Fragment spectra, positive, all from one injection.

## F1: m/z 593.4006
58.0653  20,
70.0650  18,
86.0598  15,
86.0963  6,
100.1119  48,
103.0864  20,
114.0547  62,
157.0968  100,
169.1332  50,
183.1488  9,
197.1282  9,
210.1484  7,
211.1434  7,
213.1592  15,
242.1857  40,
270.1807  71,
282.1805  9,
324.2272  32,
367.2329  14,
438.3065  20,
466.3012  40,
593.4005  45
Ion C30H53N6O6+, likely [M+H]+ of C30H52N6O6; structure open. RT = 5.0 min.
Peak assignments: 58.0653 = C3H8N+; 70.0650 = C4H8N+; 86.0598 = C4H8NO+; 86.0963 = C5H12N+; 100.1119 = C6H14N+; 103.0864 = C4H11N2O+; 114.0547 = C5H8NO2+; 157.0968 = C7H13N2O2+; 169.1332 = C9H17N2O+; 183.1488 = C10H19N2O+; 197.1282 = C10H17N2O2+; 210.1484 = C12H20NO2+; 211.1434 = C11H19N2O2+; 213.1592 = C11H21N2O2+; 242.1857 = C12H24N3O2+; 270.1807 = C13H24N3O3+; 282.1805 = C14H24N3O3+; 324.2272 = C17H30N3O3+; 367.2329 = C18H31N4O4+; 438.3065 = C22H40N5O4+; 466.3012 = C23H40N5O5+; 593.4005 = C30H53N6O6+ (precursor)

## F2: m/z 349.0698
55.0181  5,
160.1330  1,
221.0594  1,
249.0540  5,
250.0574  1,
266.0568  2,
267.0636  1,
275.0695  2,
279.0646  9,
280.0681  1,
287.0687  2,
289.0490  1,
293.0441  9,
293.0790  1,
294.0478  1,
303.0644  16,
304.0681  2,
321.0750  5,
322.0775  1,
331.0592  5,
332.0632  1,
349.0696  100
Ion C20H13O6+, likely [M+H]+ of C20H12O6; structure open. RT = 5.0 min.
Peak assignments: 55.0181 = C3H3O+; 221.0594 = C15H9O2+; 249.0540 = C16H9O3+; 266.0568 = C16H10O4+•; 275.0695 = C18H11O3+ (C2H2O3 lost); 279.0646 = C17H11O4+ (C3H2O2 lost); 293.0441 = C17H9O5+ (C3H4O lost); 303.0644 = C19H11O4+ (CH2O2 lost); 321.0750 = C19H13O5+ (CO lost); 331.0592 = C20H11O5+ (H2O lost); 349.0696 = C20H13O6+ (precursor)
Possible structures for C20H12O6 [M+H]+ (probability): Hortein, O=C1CCC(=O)c2c1c(O)c(O)c1c2-c2ccc(O)c3c(O)ccc-1c23 (0.20); not listed (0.80)

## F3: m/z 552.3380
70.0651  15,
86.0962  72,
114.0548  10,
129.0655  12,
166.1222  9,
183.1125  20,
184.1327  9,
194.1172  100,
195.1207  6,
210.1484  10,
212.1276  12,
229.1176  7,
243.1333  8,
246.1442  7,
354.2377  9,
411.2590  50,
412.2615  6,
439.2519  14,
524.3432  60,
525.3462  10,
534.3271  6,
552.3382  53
Ion C27H46N5O7+, likely [M+H]+ of C27H45N5O7; structure open. Likely class: Peptidomimetics. RT = 5.0 min.
Peak assignments: 70.0651 = C4H8N+; 86.0962 = C5H12N+; 114.0548 = C5H8NO2+; 129.0655 = C5H9N2O2+; 166.1222 = C10H16NO+; 183.1125 = C9H15N2O2+; 184.1327 = C10H18NO2+; 194.1172 = C11H16NO2+; 210.1484 = C12H20NO2+; 212.1276 = C11H18NO3+; 229.1176 = C10H17N2O4+; 243.1333 = C11H19N2O4+; 246.1442 = C10H20N3O4+; 354.2377 = C18H32N3O4+; 411.2590 = C20H35N4O5+; 524.3432 = C26H46N5O6+ (CO lost); 534.3271 = C27H44N5O6+ (H2O lost); 552.3382 = C27H46N5O7+ (precursor)

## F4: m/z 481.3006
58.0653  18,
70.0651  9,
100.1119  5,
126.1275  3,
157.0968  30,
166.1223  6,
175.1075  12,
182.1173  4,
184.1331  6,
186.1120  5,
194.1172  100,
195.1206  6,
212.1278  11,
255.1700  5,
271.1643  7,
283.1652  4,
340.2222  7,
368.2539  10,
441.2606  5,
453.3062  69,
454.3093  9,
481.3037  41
Ion C24H41N4O6+, likely [M+H]+ of C24H40N4O6; structure open. Likely class: Peptidomimetics. RT = 5.0 min.
Peak assignments: 58.0653 = C3H8N+; 70.0651 = C4H8N+; 100.1119 = C6H14N+; 157.0968 = C7H13N2O2+; 166.1223 = C10H16NO+; 175.1075 = C7H15N2O3+; 184.1331 = C10H18NO2+; 186.1120 = C9H16NO3+; 194.1172 = C11H16NO2+; 212.1278 = C11H18NO3+; 255.1700 = C13H23N2O3+; 271.1643 = C13H23N2O4+; 283.1652 = C14H23N2O4+; 340.2222 = C17H30N3O4+; 368.2539 = C19H34N3O4+; 453.3062 = C23H41N4O5+ (CO lost); 481.3037 = C24H41N4O6+ (precursor)

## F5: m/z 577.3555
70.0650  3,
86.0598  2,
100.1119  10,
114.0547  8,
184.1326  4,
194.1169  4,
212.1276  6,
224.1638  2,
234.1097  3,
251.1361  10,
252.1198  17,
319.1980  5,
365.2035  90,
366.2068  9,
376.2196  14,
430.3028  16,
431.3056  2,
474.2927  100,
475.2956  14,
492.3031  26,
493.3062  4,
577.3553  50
Ion C28H50N4NaO7+, likely [M+Na]+ of C28H50N4O7; structure open. RT = 5.0 min.
Peak assignments: 100.1119 = C6H14N+; 114.0547 = C5H8NO2+; 212.1276 = C11H18NO3+; 251.1361 = C11H20N2NaO3+; 252.1198 = C11H19NNaO4+; 376.2196 = C18H31N3NaO4+; 430.3028 = C23H41N3NaO3+; 474.2927 = C24H41N3NaO5+; 492.3031 = C24H43N3NaO6+ (C4H7NO lost); 577.3553 = C28H50N4NaO7+ (precursor)

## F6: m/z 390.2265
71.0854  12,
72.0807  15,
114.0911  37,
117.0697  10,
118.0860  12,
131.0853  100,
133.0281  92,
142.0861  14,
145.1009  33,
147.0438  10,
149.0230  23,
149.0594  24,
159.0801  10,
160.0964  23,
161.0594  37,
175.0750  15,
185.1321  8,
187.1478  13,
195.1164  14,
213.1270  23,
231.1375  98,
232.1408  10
Composition C22H32NO5+; not identified further. Likely class: Naphthofurans. RT = 5.0 min.
Peak assignments: 71.0854 = C5H11+; 72.0807 = C4H10N+; 114.0911 = C6H12NO+; 117.0697 = C9H9+; 118.0860 = C5H12NO2+; 131.0853 = C10H11+; 133.0281 = C8H5O2+; 142.0861 = C7H12NO2+; 145.1009 = C11H13+; 147.0438 = C9H7O2+; 149.0230 = C8H5O3+; 149.0594 = C9H9O2+; 159.0801 = C11H11O+; 160.0964 = C7H14NO3+; 161.0594 = C10H9O2+; 175.0750 = C11H11O2+; 185.1321 = C14H17+; 187.1478 = C14H19+; 195.1164 = C15H15+; 213.1270 = C15H17O+; 231.1375 = C15H19O2+

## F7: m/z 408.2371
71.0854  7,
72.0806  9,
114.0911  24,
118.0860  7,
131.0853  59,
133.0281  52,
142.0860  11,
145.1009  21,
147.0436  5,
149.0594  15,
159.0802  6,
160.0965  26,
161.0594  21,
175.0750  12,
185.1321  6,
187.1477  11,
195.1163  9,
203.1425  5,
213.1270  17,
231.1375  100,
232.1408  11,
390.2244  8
Ion C22H34NO6+, likely [M+H]+ of C22H33NO6; structure open. Likely class: Naphthofurans. RT = 5.0 min.
Peak assignments: 71.0854 = C5H11+; 72.0806 = C4H10N+; 114.0911 = C6H12NO+; 118.0860 = C5H12NO2+; 131.0853 = C10H11+; 133.0281 = C8H5O2+; 142.0860 = C7H12NO2+; 145.1009 = C11H13+; 147.0436 = C9H7O2+; 149.0594 = C9H9O2+; 159.0802 = C11H11O+; 160.0965 = C7H14NO3+; 161.0594 = C10H9O2+; 175.0750 = C11H11O2+; 185.1321 = C14H17+; 187.1477 = C14H19+; 195.1163 = C15H15+; 203.1425 = C14H19O+; 213.1270 = C15H17O+; 231.1375 = C15H19O2+
Possible structures for C22H33NO6 [M+H]+ (probability): Berkedrimane B, CC(=O)NC(C(=O)OC1CCC(C)(C)C2CC=C3C(=O)OCC3(O)C12C)C(C)C (0.47); Minioluteumide D, CC(=O)NC(C(=O)OC1CCC(C)(C)C2CC(O)C3=C(COC3=O)C12C)C(C)C (0.08); not listed (0.45)

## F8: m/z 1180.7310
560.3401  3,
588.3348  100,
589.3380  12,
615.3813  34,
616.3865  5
No confident match or formula. RT = 5.0 min

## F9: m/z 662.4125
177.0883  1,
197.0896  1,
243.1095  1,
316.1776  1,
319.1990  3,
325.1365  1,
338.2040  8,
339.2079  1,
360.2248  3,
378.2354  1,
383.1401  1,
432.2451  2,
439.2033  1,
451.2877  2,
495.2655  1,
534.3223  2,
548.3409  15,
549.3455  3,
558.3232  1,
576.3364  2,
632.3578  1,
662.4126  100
No annotation. RT = 5.0 min

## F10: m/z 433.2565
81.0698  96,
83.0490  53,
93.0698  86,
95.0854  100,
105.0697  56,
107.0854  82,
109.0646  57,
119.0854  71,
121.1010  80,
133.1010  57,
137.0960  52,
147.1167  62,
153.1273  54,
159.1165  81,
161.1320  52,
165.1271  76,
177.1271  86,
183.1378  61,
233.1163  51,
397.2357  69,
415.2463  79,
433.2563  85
Composition C25H37O6+; not identified further. RT = 5.0 min.
Peak assignments: 81.0698 = C6H9+; 83.0490 = C5H7O+; 93.0698 = C7H9+; 95.0854 = C7H11+; 105.0697 = C8H9+; 107.0854 = C8H11+; 109.0646 = C7H9O+; 119.0854 = C9H11+; 121.1010 = C9H13+; 133.1010 = C10H13+; 137.0960 = C9H13O+; 147.1167 = C11H15+; 153.1273 = C10H17O+; 159.1165 = C12H15+; 161.1320 = C12H17+; 165.1271 = C11H17O+; 177.1271 = C12H17O+; 183.1378 = C11H19O2+; 233.1163 = C14H17O3+; 397.2357 = C25H33O4+ (2 H2O lost); 415.2463 = C25H35O5+ (H2O lost); 433.2563 = C25H37O6+ (precursor)

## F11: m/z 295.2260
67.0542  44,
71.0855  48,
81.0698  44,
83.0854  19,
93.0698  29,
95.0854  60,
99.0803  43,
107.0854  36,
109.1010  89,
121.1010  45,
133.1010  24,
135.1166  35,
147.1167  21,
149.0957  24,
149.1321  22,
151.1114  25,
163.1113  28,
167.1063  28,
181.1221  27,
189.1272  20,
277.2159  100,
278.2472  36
C18H30O3, [M+H]+: FA 18:3;O or an isomer (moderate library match). Compound class: fatty acid. RT = 5.0 min.
Peak assignments: 67.0542 = C5H7+; 71.0855 = C5H11+; 81.0698 = C6H9+; 83.0854 = C6H11+; 93.0698 = C7H9+; 95.0854 = C7H11+; 99.0803 = C6H11O+; 107.0854 = C8H11+; 109.1010 = C8H13+; 121.1010 = C9H13+; 133.1010 = C10H13+; 135.1166 = C10H15+; 147.1167 = C11H15+; 149.1321 = C11H17+; 151.1114 = C10H15O+; 163.1113 = C11H15O+; 277.2159 = C18H29O2+ (H2O lost)

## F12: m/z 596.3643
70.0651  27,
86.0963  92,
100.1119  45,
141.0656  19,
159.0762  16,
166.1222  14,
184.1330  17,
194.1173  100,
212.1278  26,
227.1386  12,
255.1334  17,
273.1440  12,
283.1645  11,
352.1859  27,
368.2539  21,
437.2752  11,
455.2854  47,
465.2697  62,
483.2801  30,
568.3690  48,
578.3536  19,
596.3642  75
Composition C29H50N5O8+; not identified further. Likely class: Peptidomimetics. RT = 5.0 min.
Peak assignments: 70.0651 = C4H8N+; 86.0963 = C5H12N+; 100.1119 = C6H14N+; 141.0656 = C6H9N2O2+; 159.0762 = C6H11N2O3+; 166.1222 = C10H16NO+; 184.1330 = C10H18NO2+; 194.1173 = C11H16NO2+; 212.1278 = C11H18NO3+; 227.1386 = C11H19N2O3+; 255.1334 = C12H19N2O4+; 273.1440 = C12H21N2O5+; 283.1645 = C14H23N2O4+; 352.1859 = C17H26N3O5+; 368.2539 = C19H34N3O4+; 437.2752 = C22H37N4O5+; 455.2854 = C22H39N4O6+; 465.2697 = C23H37N4O6+; 483.2801 = C23H39N4O7+; 568.3690 = C28H50N5O7+ (CO lost); 578.3536 = C29H48N5O7+ (H2O lost); 596.3642 = C29H50N5O8+ (precursor)

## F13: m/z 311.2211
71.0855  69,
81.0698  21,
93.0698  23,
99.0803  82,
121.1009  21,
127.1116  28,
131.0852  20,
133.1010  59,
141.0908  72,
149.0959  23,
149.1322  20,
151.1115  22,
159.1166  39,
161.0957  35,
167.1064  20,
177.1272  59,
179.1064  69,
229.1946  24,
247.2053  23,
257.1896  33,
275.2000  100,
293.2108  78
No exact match. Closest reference: FA 18:2;O ([M+H]+ 297.2424), shifted by +13.9793 (+O -H2). So [M+H]+ of C18H30O4. The link is tentative. RT = 5.0 min.
Peak assignments: 71.0855 = C5H11+; 81.0698 = C6H9+; 93.0698 = C7H9+; 99.0803 = C6H11O+; 121.1009 = C9H13+; 127.1116 = C8H15O+; 131.0852 = C10H11+; 133.1010 = C10H13+; 141.0908 = C8H13O2+; 149.0959 = C10H13O+; 149.1322 = C11H17+; 151.1115 = C10H15O+; 161.0957 = C11H13O+; 167.1064 = C10H15O2+; 177.1272 = C12H17O+; 179.1064 = C11H15O2+; 247.2053 = C17H27O+ (CH2O2 + H2O lost); 257.1896 = C18H25O+ (3 H2O lost); 275.2000 = C18H27O2+ (2 H2O lost); 293.2108 = C18H29O3+ (H2O lost)

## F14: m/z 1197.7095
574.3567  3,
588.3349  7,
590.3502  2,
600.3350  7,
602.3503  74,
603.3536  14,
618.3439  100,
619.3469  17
Unknown. RT = 5.0 min

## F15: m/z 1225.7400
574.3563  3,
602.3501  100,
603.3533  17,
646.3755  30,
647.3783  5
Unassigned. RT = 5.1 min

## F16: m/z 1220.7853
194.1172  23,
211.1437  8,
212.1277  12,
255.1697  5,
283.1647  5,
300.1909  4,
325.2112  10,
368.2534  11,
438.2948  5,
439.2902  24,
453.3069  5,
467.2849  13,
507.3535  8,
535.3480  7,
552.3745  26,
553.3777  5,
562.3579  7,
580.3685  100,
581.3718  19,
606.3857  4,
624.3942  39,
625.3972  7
Not annotated. RT = 5.1 min

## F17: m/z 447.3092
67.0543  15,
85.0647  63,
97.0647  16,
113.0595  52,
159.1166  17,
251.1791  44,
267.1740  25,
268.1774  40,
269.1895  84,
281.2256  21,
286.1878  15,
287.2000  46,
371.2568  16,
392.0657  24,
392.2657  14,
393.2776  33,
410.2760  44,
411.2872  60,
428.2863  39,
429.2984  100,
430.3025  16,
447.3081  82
Tentative composition C27H43O5+. RT = 5.1 min.
Peak assignments: 67.0543 = C5H7+; 85.0647 = C5H9O+; 97.0647 = C6H9O+; 113.0595 = C6H9O2+; 159.1166 = C12H15+; 269.1895 = C19H25O+; 281.2256 = C21H29+; 287.2000 = C19H27O2+; 371.2568 = C24H35O3+ (C3H8O2 lost); 393.2776 = C27H37O2+ (3 H2O lost); 411.2872 = C27H39O3+ (2 H2O lost); 429.2984 = C27H41O4+ (H2O lost); 447.3081 = C27H43O5+ (precursor)

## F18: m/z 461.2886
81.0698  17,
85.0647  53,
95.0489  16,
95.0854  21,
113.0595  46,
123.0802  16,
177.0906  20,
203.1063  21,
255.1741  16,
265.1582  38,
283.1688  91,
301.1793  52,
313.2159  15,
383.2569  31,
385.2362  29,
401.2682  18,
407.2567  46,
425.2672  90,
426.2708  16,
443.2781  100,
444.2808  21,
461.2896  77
Composition C27H41O6+; not identified further. RT = 5.1 min.
Peak assignments: 81.0698 = C6H9+; 85.0647 = C5H9O+; 95.0489 = C6H7O+; 95.0854 = C7H11+; 113.0595 = C6H9O2+; 123.0802 = C8H11O+; 177.0906 = C11H13O2+; 203.1063 = C13H15O2+; 255.1741 = C18H23O+; 283.1688 = C19H23O2+; 301.1793 = C19H25O3+; 313.2159 = C21H29O2+; 383.2569 = C25H35O3+ (C2H6O3 lost); 385.2362 = C24H33O4+ (C3H8O2 lost); 401.2682 = C25H37O4+ (C2H4O2 lost); 407.2567 = C27H35O3+ (3 H2O lost); 425.2672 = C27H37O4+ (2 H2O lost); 443.2781 = C27H39O5+ (H2O lost); 461.2896 = C27H41O6+ (precursor)

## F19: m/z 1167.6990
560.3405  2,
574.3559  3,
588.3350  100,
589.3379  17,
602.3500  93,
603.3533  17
No annotation. RT = 5.1 min

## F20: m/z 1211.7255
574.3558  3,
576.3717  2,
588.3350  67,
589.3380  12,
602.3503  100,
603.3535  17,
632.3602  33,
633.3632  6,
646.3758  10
No annotation. RT = 5.1 min

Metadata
Organism or sample type: Alternaria
MS platform: Q Exactive
Sample: time: 3 weeks; method: C18 reverse phase, positive ESI, Q Exactive; material: fungal culture extract; extract: ethyl acetate
Dataset: Chemical and Genetic Fungal Diversity
